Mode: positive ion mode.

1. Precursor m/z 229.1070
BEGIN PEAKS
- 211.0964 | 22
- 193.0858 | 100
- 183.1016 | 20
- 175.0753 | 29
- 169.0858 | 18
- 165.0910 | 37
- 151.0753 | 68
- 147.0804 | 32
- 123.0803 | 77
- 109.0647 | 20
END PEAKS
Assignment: Composition C11H17O5+; not identified further. Retention 3.5 min.
Peaks: 109.0647 = C7H9O+; 147.0804 = C10H11O+ (loss of CH6O4); 151.0753 = C9H11O2+ (loss of C2H6O3); 165.0910 = C10H13O2+ (loss of CH2O2 + H2O); 169.0858 = C9H13O3+ (loss of C2H4O2); 175.0753 = C11H11O2+ (loss of 3 H2O); 183.1016 = C10H15O3+ (loss of CH2O2); 193.0858 = C11H13O3+ (loss of 2 H2O); 211.0964 = C11H15O4+ (loss of H2O)

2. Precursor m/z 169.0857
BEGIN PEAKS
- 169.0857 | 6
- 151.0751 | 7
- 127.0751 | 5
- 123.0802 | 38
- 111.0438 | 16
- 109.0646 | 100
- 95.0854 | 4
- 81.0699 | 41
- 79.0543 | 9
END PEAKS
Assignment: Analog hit: Vanylglycol | COc1cc(C(O)CO)ccc1O | [M+H-H2O]+ | delta +2.0157 | +H2. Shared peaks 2, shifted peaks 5. That gives C9H13O3+. Treat the relationship as a lead only. Retention 4.2 min.
Peaks: 79.0543 = C6H7+ (loss of C3H6O3); 81.0699 = C6H9+ (loss of C3H4O3); 109.0646 = C7H9O+ (loss of C2H4O2); 111.0438 = C6H7O2+ (loss of C3H6O); 127.0751 = C7H11O2+ (loss of C2H2O); 151.0751 = C9H11O2+ (loss of H2O); 169.0857 = C9H13O3+ precursor

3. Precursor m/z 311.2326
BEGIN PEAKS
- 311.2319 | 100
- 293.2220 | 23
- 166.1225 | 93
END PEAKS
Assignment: Composition C17H31N2O3+; not identified further. Retention 4.1 min.
Peaks: 166.1225 = C10H16NO+; 293.2220 = C17H29N2O2+ (loss of H2O); 311.2319 = C17H31N2O3+ precursor

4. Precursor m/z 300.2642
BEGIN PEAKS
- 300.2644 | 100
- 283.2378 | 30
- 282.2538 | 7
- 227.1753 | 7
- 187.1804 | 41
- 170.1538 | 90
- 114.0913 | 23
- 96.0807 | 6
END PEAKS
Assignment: Likely formula C16H33N3O2 ([M+H]+, ion C16H34N3O2+). Retention 4.0 min.
Peaks: 96.0807 = C6H10N+; 114.0913 = C6H12NO+; 170.1538 = C10H20NO+; 187.1804 = C10H23N2O+; 227.1753 = C12H23N2O2+ (loss of C4H11N); 282.2538 = C16H32N3O+ (loss of H2O); 283.2378 = C16H31N2O2+ (loss of NH3); 300.2644 = C16H34N3O2+ precursor

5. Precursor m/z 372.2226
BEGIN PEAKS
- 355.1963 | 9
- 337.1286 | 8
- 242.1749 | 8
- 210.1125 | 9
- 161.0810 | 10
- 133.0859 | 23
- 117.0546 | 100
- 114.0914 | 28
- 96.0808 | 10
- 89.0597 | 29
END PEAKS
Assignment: Composition C15H34NO9+; not identified further. Retention 4.1 min.
Peaks: 89.0597 = C4H9O2+; 117.0546 = C5H9O3+; 133.0859 = C6H13O3+; 161.0810 = C7H13O4+; 242.1749 = C13H24NO3+; 355.1963 = C15H31O9+ (loss of NH3)

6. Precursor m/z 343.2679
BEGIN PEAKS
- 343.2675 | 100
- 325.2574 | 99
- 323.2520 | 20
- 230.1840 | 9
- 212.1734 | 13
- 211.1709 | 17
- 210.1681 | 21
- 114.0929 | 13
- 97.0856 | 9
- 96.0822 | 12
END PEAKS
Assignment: No annotation. Retention 3.8 min.

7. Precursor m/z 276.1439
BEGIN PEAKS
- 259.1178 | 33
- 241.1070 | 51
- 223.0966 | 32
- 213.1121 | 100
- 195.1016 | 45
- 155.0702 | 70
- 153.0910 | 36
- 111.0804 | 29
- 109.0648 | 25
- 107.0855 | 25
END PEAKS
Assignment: Composition C12H22NO6+; not identified further. Retention 3.5 min.
Peaks: 107.0855 = C8H11+; 109.0648 = C7H9O+; 111.0804 = C7H11O+; 153.0910 = C9H13O2+; 155.0702 = C8H11O3+; 195.1016 = C11H15O3+ (loss of CH7NO3); 213.1121 = C11H17O4+ (loss of CH5NO2); 223.0966 = C12H15O4+ (loss of 2 H2O + NH3); 241.1070 = C12H17O5+ (loss of H2O + NH3); 259.1178 = C12H19O6+ (loss of NH3)

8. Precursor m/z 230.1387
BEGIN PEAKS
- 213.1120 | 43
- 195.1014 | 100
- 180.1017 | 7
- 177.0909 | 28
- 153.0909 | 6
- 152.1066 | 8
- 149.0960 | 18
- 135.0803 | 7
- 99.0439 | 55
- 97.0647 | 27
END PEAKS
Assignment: Composition C11H20NO4+; not identified further. Likely class: Lactones. Retention 4.2 min.
Peaks: 97.0647 = C6H9O+; 99.0439 = C5H7O2+; 135.0803 = C9H11O+ (loss of C2H9NO3); 149.0960 = C10H13O+ (loss of CH7NO3); 152.1066 = C9H14NO+ (loss of C2H6O3); 153.0909 = C9H13O2+ (loss of C2H7NO2); 177.0909 = C11H13O2+ (loss of 2 H2O + NH3); 180.1017 = C10H14NO2+ (loss of CH6O2); 195.1014 = C11H15O3+ (loss of H2O + NH3); 213.1120 = C11H17O4+ (loss of NH3)

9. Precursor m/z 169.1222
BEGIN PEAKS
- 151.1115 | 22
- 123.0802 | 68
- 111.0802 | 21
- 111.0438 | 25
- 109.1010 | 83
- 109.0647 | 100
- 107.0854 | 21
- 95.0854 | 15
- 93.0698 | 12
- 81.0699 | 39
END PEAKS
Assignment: Composition C10H17O2+; not identified further. Retention 4.0 min.
Peaks: 81.0699 = C6H9+ (loss of C4H8O2); 93.0698 = C7H9+ (loss of C3H8O2); 95.0854 = C7H11+ (loss of C3H6O2); 107.0854 = C8H11+ (loss of C2H6O2); 109.0647 = C7H9O+ (loss of C3H8O); 109.1010 = C8H13+ (loss of C2H4O2); 111.0438 = C6H7O2+ (loss of C4H10); 111.0802 = C7H11O+ (loss of C3H6O); 151.1115 = C10H15O+ (loss of H2O)

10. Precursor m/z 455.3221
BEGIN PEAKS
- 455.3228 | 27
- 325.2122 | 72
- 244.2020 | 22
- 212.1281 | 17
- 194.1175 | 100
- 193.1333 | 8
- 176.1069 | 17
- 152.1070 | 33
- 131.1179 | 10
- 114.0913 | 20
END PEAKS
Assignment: Ion C23H43N4O5+; neutral C23H42N4O5, RDBE 5; structure open. Retention 3.8 min.
Peaks: 114.0913 = C6H12NO+; 131.1179 = C6H15N2O+; 152.1070 = C9H14NO+; 176.1069 = C11H14NO+; 193.1333 = C11H17N2O+; 194.1175 = C11H16NO2+; 212.1281 = C11H18NO3+; 244.2020 = C12H26N3O2+; 325.2122 = C17H29N2O4+; 455.3228 = C23H43N4O5+ precursor

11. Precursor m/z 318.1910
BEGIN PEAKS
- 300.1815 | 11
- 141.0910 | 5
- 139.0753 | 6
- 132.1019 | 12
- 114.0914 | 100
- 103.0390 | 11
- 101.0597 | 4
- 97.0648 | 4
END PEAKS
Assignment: Likely formula C15H27NO6 ([M+H]+, ion C15H28NO6+). Retention 4.2 min.
Peaks: 97.0648 = C6H9O+; 101.0597 = C5H9O2+; 103.0390 = C4H7O3+; 114.0914 = C6H12NO+; 132.1019 = C6H14NO2+; 139.0753 = C8H11O2+; 141.0910 = C8H13O2+

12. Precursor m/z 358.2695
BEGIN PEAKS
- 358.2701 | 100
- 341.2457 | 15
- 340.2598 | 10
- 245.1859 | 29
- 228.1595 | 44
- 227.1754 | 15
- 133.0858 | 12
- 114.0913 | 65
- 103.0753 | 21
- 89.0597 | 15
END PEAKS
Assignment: Composition C18H36N3O4+; not identified further. Retention 4.0 min.
Peaks: 103.0753 = C5H11O2+; 114.0913 = C6H12NO+; 227.1754 = C12H23N2O2+; 228.1595 = C12H22NO3+; 245.1859 = C12H25N2O3+; 340.2598 = C18H34N3O3+ (loss of H2O); 358.2701 = C18H36N3O4+ precursor

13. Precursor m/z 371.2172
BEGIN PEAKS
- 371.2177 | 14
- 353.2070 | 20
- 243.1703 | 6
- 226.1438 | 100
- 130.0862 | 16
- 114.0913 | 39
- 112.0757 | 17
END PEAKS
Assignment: Composition C18H31N2O6+; not identified further. Retention 4.0 min.
Peaks: 112.0757 = C6H10NO+; 114.0913 = C6H12NO+; 130.0862 = C6H12NO2+; 226.1438 = C12H20NO3+; 243.1703 = C12H23N2O3+; 353.2070 = C18H29N2O5+ (loss of H2O); 371.2177 = C18H31N2O6+ precursor

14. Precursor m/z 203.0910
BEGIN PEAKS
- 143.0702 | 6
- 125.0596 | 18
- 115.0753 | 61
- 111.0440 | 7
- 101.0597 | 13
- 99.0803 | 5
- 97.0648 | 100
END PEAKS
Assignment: Composition C9H15O5+; not identified further. Retention 3.4 min.
Peaks: 97.0648 = C6H9O+; 99.0803 = C6H11O+; 101.0597 = C5H9O2+; 111.0440 = C6H7O2+ (loss of C3H8O3); 115.0753 = C6H11O2+ (loss of C3H4O3); 125.0596 = C7H9O2+ (loss of C2H6O3); 143.0702 = C7H11O3+ (loss of C2H4O2)

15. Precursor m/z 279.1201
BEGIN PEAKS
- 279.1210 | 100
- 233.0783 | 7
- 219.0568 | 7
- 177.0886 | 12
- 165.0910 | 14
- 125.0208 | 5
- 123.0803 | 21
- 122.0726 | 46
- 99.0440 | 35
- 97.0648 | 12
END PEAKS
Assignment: Composition C13H20NaO5+; not identified further. Another ion of the same compound would help confirm this. Retention 3.7 min.
Peaks: 97.0648 = C6H9O+; 99.0440 = C5H7O2+; 122.0726 = C8H10O+•; 125.0208 = C4H6NaO3+; 165.0910 = C10H13O2+; 177.0886 = C9H14NaO2+; 233.0783 = C11H14NaO4+ (loss of C2H6O); 279.1210 = C13H20NaO5+ precursor

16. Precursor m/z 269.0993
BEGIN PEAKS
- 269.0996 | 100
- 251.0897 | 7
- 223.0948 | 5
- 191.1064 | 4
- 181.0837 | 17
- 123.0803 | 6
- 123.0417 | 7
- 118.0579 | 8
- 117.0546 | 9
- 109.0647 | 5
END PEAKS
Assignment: Likely formula C11H18O6 ([M+Na]+, ion C11H18NaO6+). Another ion of the same compound would help confirm this. Retention 4.0 min.
Peaks: 109.0647 = C7H9O+; 117.0546 = C5H9O3+; 123.0417 = C5H8NaO2+; 181.0837 = C8H14NaO3+ (loss of C3H4O3); 223.0948 = C10H16NaO4+ (loss of CH2O2); 251.0897 = C11H16NaO5+ (loss of H2O); 269.0996 = C11H18NaO6+ precursor

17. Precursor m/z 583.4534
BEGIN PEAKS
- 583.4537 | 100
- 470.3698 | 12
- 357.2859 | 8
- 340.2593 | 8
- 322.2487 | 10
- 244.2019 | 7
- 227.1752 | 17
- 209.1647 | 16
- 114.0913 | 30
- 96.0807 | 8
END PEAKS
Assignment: Likely formula C30H58N6O5 ([M+H]+, ion C30H59N6O5+). Retention 3.9 min.
Peaks: 96.0807 = C6H10N+; 114.0913 = C6H12NO+; 209.1647 = C12H21N2O+; 227.1752 = C12H23N2O2+; 244.2019 = C12H26N3O2+; 322.2487 = C18H32N3O2+; 340.2593 = C18H34N3O3+; 357.2859 = C18H37N4O3+; 470.3698 = C24H48N5O4+; 583.4537 = C30H59N6O5+ precursor

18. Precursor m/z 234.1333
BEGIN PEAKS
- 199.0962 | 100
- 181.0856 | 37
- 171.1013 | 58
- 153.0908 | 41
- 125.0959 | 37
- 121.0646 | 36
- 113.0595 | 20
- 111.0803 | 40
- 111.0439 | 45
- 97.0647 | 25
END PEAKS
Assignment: Composition C10H20NO5+; not identified further. Retention 3.5 min.
Peaks: 97.0647 = C6H9O+; 111.0439 = C6H7O2+; 111.0803 = C7H11O+; 113.0595 = C6H9O2+; 121.0646 = C8H9O+; 125.0959 = C8H13O+; 153.0908 = C9H13O2+ (loss of CH7NO3); 171.1013 = C9H15O3+ (loss of CH5NO2); 181.0856 = C10H13O3+ (loss of 2 H2O + NH3); 199.0962 = C10H15O4+ (loss of H2O + NH3)

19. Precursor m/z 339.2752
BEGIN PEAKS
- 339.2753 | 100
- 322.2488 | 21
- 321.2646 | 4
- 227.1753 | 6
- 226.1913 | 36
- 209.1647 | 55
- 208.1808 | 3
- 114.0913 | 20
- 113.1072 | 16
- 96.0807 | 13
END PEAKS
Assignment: Best ion formula, uncertain: C18H35N4O2+. Retention 3.6 min.
Peaks: 96.0807 = C6H10N+; 113.1072 = C6H13N2+; 114.0913 = C6H12NO+; 208.1808 = C12H22N3+; 209.1647 = C12H21N2O+; 226.1913 = C12H24N3O+; 227.1753 = C12H23N2O2+; 321.2646 = C18H33N4O+ (loss of H2O); 322.2488 = C18H32N3O2+ (loss of NH3); 339.2753 = C18H35N4O2+ precursor

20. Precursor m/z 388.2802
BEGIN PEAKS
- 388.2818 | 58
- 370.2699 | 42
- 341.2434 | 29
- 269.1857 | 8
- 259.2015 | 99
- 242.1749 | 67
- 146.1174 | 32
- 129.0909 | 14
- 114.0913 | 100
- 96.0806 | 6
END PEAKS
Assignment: Likely formula C19H37N3O5 ([M+H]+, ion C19H38N3O5+). Retention 4.0 min.
Peaks: 96.0806 = C6H10N+; 114.0913 = C6H12NO+; 129.0909 = C7H13O2+; 146.1174 = C7H16NO2+; 242.1749 = C13H24NO3+; 259.2015 = C13H27N2O3+; 269.1857 = C14H25N2O3+; 341.2434 = C18H33N2O4+ (loss of CH5NO); 370.2699 = C19H36N3O4+ (loss of H2O); 388.2818 = C19H38N3O5+ precursor

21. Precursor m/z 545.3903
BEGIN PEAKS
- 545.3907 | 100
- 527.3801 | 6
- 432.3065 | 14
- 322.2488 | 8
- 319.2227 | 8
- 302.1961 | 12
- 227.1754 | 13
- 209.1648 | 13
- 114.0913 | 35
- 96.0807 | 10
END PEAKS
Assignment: Likely formula C27H52N4O7 ([M+H]+, ion C27H53N4O7+). Likely class: Fatty Acyls. Retention 3.9 min.
Peaks: 96.0807 = C6H10N+; 114.0913 = C6H12NO+; 209.1648 = C12H21N2O+; 227.1754 = C12H23N2O2+; 302.1961 = C15H28NO5+; 319.2227 = C15H31N2O5+; 322.2488 = C18H32N3O2+; 432.3065 = C21H42N3O6+; 527.3801 = C27H51N4O6+ (loss of H2O); 545.3907 = C27H53N4O7+ precursor

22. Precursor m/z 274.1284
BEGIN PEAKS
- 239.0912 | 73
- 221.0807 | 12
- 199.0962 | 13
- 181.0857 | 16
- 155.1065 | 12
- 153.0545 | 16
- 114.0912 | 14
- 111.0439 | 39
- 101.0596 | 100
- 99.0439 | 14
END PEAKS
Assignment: Composition C12H20NO6+; not identified further. Retention 3.7 min.
Peaks: 99.0439 = C5H7O2+; 101.0596 = C5H9O2+; 111.0439 = C6H7O2+; 153.0545 = C8H9O3+; 155.1065 = C9H15O2+; 181.0857 = C10H13O3+ (loss of C2H7NO3); 199.0962 = C10H15O4+ (loss of C2H5NO2); 221.0807 = C12H13O4+ (loss of 2 H2O + NH3); 239.0912 = C12H15O5+ (loss of H2O + NH3)

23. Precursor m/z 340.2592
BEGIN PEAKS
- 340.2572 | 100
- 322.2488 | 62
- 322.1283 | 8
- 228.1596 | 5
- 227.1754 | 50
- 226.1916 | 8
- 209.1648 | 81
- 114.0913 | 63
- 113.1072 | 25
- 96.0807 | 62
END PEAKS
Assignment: Unknown. Retention 3.6 min.

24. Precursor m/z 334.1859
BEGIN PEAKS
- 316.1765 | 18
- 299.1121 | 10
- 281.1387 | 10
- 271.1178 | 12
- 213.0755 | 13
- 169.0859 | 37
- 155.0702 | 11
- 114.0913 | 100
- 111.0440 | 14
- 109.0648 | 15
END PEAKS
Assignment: Composition C15H28NO7+; not identified further. Retention 3.7 min.
Peaks: 109.0648 = C7H9O+; 111.0440 = C6H7O2+; 114.0913 = C6H12NO+; 155.0702 = C8H11O3+; 169.0859 = C9H13O3+; 271.1178 = C13H19O6+ (loss of C2H9NO); 281.1387 = C15H21O5+ (loss of 2 H2O + NH3)

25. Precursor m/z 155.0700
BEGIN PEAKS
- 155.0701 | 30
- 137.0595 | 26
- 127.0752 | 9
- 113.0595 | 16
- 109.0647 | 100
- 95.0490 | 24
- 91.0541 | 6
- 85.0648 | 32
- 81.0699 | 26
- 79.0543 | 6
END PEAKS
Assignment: Composition C8H11O3+; not identified further. Retention 3.5 min.
Peaks: 79.0543 = C6H7+ (loss of C2H4O3); 81.0699 = C6H9+ (loss of C2H2O3); 85.0648 = C5H9O+ (loss of C3H2O2); 91.0541 = C7H7+ (loss of CH2O2 + H2O); 95.0490 = C6H7O+ (loss of C2H4O2); 109.0647 = C7H9O+ (loss of CH2O2); 113.0595 = C6H9O2+ (loss of C2H2O); 127.0752 = C7H11O2+ (loss of CO); 137.0595 = C8H9O2+ (loss of H2O); 155.0701 = C8H11O3+ precursor

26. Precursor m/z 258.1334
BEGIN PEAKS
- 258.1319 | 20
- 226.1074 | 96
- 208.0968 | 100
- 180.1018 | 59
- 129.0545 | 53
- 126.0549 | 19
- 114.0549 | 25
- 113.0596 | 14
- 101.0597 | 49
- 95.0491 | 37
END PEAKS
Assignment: Composition C12H20NO5+; not identified further. Retention 3.6 min.
Peaks: 95.0491 = C6H7O+; 101.0597 = C5H9O2+; 113.0596 = C6H9O2+; 114.0549 = C5H8NO2+; 126.0549 = C6H8NO2+; 129.0545 = C6H9O3+; 180.1018 = C10H14NO2+ (loss of C2H6O3); 208.0968 = C11H14NO3+ (loss of CH6O2); 226.1074 = C11H16NO4+ (loss of CH4O); 258.1319 = C12H20NO5+ precursor

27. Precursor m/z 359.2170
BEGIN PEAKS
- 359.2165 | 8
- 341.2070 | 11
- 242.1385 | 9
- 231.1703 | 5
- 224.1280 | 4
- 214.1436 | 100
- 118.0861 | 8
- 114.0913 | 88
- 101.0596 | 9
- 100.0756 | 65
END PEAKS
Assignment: Likely formula C17H30N2O6 ([M+H]+, ion C17H31N2O6+). Likely class: Carboxylic acids and derivatives. Retention 4.0 min.
Peaks: 100.0756 = C5H10NO+; 101.0596 = C5H9O2+; 114.0913 = C6H12NO+; 118.0861 = C5H12NO2+; 214.1436 = C11H20NO3+; 224.1280 = C12H18NO3+; 231.1703 = C11H23N2O3+; 242.1385 = C12H20NO4+; 341.2070 = C17H29N2O5+ (loss of H2O); 359.2165 = C17H31N2O6+ precursor
Ranked candidates for C17H30N2O6 [M+H]+: 0.17 O=C(O)CCCCNC(=O)CCCCCNC(=O)CCCCC(=O)O (in silico); 0.83 not listed

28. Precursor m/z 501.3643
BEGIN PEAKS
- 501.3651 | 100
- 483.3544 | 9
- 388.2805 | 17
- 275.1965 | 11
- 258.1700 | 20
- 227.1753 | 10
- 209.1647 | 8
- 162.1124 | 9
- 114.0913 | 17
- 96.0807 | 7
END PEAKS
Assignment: Likely formula C25H48N4O6 ([M+H]+, ion C25H49N4O6+). Retention 3.9 min.
Peaks: 96.0807 = C6H10N+; 114.0913 = C6H12NO+; 162.1124 = C7H16NO3+; 209.1647 = C12H21N2O+; 227.1753 = C12H23N2O2+; 258.1700 = C13H24NO4+; 275.1965 = C13H27N2O4+; 388.2805 = C19H38N3O5+; 483.3544 = C25H47N4O5+ (loss of H2O); 501.3651 = C25H49N4O6+ precursor

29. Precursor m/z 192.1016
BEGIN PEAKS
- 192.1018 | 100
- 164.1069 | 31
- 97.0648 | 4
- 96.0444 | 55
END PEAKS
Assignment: Composition C11H14NO2+; not identified further. Retention 4.0 min.
Peaks: 96.0444 = C5H6NO+ (loss of C6H8O); 97.0648 = C6H9O+ (loss of C5H5NO); 164.1069 = C10H14NO+ (loss of CO); 192.1018 = C11H14NO2+ precursor

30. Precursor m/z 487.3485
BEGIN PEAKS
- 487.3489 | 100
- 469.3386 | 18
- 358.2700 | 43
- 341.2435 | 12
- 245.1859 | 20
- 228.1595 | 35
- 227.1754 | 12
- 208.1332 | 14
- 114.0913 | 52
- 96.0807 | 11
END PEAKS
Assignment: Likely formula C24H46N4O6 ([M+H]+, ion C24H47N4O6+). Retention 3.8 min.
Peaks: 96.0807 = C6H10N+; 114.0913 = C6H12NO+; 208.1332 = C12H18NO2+; 227.1754 = C12H23N2O2+; 228.1595 = C12H22NO3+; 245.1859 = C12H25N2O3+; 341.2435 = C18H33N2O4+; 358.2700 = C18H36N3O4+; 469.3386 = C24H45N4O5+ (loss of H2O); 487.3489 = C24H47N4O6+ precursor

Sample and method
Source given for the study: environmental samples
MS platform: Q Exactive
This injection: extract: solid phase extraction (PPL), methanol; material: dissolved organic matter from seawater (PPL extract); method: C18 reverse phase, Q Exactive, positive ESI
Project: Lab ETNP 2017 and 2018
